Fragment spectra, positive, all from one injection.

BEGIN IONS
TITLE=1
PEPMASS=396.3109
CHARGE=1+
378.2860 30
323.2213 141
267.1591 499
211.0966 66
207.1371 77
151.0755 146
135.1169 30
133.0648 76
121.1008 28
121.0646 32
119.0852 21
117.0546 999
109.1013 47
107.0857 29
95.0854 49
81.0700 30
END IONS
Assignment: Likely formula C23H38O4 ([M+NH4]+, ion C23H42NO4+). Likely class: Benzene and substituted derivatives. (p = 0.94). Elutes at 676 s.

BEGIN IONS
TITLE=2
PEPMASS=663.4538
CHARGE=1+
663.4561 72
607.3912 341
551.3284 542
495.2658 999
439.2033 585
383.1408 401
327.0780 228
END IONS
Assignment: Level 2: Tris(2,4-di-tert-butylphenyl)phosphate | C42H63O4P | [M+H]+ | CC(C)(C)c1ccc(OP(=O)(Oc2ccc(C(C)(C)C)cc2C(C)(C)C)Oc2ccc(C(C)(C)C)cc2C(C)(C)C)c(C(C)(C)C)c1. Class: Organic acids and derivatives / Organic phosphoric acids and derivatives. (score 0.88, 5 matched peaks). Elutes at 666 s.

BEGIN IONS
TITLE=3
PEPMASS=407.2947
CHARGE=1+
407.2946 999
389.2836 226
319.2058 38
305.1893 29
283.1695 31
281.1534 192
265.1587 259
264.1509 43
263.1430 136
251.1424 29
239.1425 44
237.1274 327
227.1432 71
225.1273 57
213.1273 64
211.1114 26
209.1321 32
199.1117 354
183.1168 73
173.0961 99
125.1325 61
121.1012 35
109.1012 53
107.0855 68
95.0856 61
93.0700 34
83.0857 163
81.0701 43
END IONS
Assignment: Composition C28H39O2+; not identified further. (p = 0.97). Elutes at 671 s.

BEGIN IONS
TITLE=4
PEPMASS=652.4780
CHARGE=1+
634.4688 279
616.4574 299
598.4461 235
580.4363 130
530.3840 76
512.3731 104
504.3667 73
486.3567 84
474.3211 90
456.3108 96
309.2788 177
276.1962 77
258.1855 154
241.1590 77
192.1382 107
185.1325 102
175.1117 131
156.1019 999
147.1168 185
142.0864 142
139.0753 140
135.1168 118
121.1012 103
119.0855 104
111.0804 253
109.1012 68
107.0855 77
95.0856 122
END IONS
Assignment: Composition C37H66NO8+; not identified further. (p = 0.97). Elutes at 691 s.

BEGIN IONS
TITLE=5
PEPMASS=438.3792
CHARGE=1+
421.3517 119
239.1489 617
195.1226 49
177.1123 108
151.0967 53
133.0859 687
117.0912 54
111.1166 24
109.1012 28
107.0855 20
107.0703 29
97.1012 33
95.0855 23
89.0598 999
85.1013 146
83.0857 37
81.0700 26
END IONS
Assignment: Likely formula C23H48O6 ([M+NH4]+, ion C23H52NO6+). Likely class: Organooxygen compounds. (p = 0.97). Elutes at 664 s.
Candidates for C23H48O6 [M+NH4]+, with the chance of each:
2-[2-[2-[2-(2-tridecoxyethoxy)ethoxy]ethoxy]ethoxy]ethanol, CCCCCCCCCCCCCOCCOCCOCCOCCOCCO, p=0.30
not listed, p=0.70

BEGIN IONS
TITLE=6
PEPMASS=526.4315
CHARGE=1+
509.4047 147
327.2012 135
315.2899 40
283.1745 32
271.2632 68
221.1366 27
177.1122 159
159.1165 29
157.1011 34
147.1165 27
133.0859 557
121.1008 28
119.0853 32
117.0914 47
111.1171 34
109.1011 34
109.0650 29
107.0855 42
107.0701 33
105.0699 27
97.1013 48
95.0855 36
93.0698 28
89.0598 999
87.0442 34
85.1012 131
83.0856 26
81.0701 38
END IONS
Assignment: Likely formula C27H56O8 ([M+NH4]+, ion C27H60NO8+). Likely class: Organooxygen compounds. (p = 0.94). Elutes at 667 s.
Candidates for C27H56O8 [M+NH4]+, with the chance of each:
CCCCCCCCCCCCCOCCOCCOCCOCCOCCOCCOCCO, p=0.19
CCCCCCCCCCCC(C)OCCOCCOCCOCCOCCOCCOCCO (in silico), p=0.10
not listed, p=0.71

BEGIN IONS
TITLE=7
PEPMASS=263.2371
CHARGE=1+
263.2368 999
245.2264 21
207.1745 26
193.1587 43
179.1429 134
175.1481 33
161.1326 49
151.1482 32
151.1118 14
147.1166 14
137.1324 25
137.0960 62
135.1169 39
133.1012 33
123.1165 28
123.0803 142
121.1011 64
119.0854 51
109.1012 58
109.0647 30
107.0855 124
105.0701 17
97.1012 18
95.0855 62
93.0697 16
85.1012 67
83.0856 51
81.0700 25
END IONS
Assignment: Composition C18H31O+; not identified further. (p = 1.00). Elutes at 675 s.

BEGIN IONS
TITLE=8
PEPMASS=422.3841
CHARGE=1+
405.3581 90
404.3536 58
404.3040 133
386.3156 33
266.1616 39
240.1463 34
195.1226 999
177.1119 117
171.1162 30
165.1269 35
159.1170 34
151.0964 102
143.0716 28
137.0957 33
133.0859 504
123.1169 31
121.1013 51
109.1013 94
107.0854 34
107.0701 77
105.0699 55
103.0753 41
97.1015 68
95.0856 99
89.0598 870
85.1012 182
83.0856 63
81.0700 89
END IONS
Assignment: Likely formula C23H48O5 ([M+NH4]+, ion C23H52NO5+). Likely class: Organooxygen compounds. (p = 0.93). Elutes at 694 s.
Candidates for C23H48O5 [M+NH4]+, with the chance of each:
2-[2-[2-(2-pentadecoxyethoxy)ethoxy]ethoxy]ethanol, CCCCCCCCCCCCCCCOCCOCCOCCOCCO, p=0.52
not listed, p=0.48

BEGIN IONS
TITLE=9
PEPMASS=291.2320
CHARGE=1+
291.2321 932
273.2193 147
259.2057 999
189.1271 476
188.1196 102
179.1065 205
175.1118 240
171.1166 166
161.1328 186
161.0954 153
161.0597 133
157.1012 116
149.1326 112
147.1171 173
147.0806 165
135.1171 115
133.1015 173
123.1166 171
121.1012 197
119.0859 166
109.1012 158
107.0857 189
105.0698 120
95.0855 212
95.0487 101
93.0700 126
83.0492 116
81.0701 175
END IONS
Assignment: Composition C19H31O2+; not identified further. (p = 1.00). Elutes at 664 s.

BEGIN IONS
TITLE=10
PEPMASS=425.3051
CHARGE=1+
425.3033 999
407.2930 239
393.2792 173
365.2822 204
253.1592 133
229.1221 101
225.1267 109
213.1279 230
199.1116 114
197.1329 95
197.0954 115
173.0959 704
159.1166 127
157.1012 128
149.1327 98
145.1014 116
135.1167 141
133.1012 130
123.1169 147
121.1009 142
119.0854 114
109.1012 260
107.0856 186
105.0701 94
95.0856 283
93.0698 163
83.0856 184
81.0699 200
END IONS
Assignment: Composition C28H41O3+; not identified further. (p = 1.00). Elutes at 673 s.

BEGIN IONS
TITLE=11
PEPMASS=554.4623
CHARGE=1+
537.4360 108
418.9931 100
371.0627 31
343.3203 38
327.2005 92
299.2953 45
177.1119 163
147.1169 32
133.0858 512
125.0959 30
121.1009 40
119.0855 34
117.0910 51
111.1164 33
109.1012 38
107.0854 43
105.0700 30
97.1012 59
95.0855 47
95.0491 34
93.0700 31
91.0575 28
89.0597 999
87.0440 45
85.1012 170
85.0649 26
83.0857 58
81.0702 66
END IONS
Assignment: Likely formula C29H60O8 ([M+NH4]+, ion C29H64NO8+). Likely class: Organooxygen compounds. (p = 0.96). Elutes at 695 s.
Candidates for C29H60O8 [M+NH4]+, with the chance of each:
CCCCCCCCCCCCCCCOCCOCCOCCOCCOCCOCCOCCO, p=0.48
not listed, p=0.52

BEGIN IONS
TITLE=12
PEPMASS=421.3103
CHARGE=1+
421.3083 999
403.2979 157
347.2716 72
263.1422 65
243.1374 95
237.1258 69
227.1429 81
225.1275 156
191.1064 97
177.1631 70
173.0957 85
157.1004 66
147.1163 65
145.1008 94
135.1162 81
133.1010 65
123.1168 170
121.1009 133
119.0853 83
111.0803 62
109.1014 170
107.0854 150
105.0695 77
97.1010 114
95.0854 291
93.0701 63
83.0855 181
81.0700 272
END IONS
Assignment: Composition C29H41O2+; not identified further. (p = 0.99). Elutes at 703 s.

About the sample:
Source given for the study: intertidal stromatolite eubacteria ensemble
Instrument: Q Exactive
Method: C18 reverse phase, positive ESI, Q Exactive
Site: S7
Setting: stromatolite barrage pool
Material: pool water (dissolved organic matter)
Data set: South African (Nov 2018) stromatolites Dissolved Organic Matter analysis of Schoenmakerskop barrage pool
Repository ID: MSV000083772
